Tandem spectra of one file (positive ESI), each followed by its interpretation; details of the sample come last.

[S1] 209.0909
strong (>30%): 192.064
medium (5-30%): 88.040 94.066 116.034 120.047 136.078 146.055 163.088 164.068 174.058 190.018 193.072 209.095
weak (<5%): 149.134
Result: Level 3: C10H12N2O3 | [M+H]+ | Kynurenine or isomer | Nc1ccccc1C(=O)CC(N)C(=O)O. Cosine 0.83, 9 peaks. Retention 0.6 min.
Assigned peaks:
  192.064 C10H10NO3+ (loss of NH3)
  163.088 C9H11N2O+ (loss of CH2O2)
  94.066 C6H8N+
  88.040 C3H6NO2+

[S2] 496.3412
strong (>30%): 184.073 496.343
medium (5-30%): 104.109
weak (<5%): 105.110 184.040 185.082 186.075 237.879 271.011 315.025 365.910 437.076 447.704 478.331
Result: Ion formula C24H51NO7P+; adduct and structure open. (p = 0.99). Retention 4.4 min.
Assigned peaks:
  496.343 C24H51NO7P+ precursor
  478.331 C24H49NO6P+ (loss of H2O)
  186.075 C8H12NO4+
  185.082 C9H13O4+
  184.073 C5H15NO4P+
  104.109 C5H14NO+

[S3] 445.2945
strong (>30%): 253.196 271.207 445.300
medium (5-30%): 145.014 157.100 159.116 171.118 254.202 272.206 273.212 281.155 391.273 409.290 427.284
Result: Ion C27H41O5+, likely [M+H]+ of C27H40O5; structure open. (p = 0.91). Retention 4.5 min.
Assigned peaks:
  427.284 C27H39O4+ (loss of H2O)
  271.207 C19H27O+
  253.196 C19H25+
  171.118 C13H15+
  159.116 C12H15+
  157.100 C12H13+
  145.014 C5H5O5+

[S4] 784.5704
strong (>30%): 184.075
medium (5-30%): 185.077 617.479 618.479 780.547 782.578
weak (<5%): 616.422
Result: [M]+ of C44H83NO6PS: arachidonoyl monothiophosphatidylcholine, CCCCCC=CCC=CCC=CCC=CCCCC(=O)SC(COCCCCCCCCCCCCCCCC)COP(=O)(O)OCC[N+](C)(C)C, or an isomer much like it. (p = 0.93). Retention 5.8 min.
Candidates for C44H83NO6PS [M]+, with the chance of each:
  0.93 arachidonoyl monothiophosphatidylcholine, CCCCCC=CCC=CCC=CCC=CCCCC(=O)SC(COCCCCCCCCCCCCCCCC)COP(=O)(O)OCC[N+](C)(C)C
  0.07 not listed

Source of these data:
Species: Homo sapiens
Instrument: maXis
Preparation in this study: Blood plasma untargeted LC-MS/MS on a maXis qTOF, positive mode.
This injection: time: 480 min after dosing; treatment: probe drugs (omeprazole, dextromethorphan, caffeine, midazolam); clinical group: after antibiotics; material: blood plasma
Dataset: INN - Drug Metabolism Blood
Keywords: blood, human, mass spectrometry, metabolomics, untargeted, drug metabolism
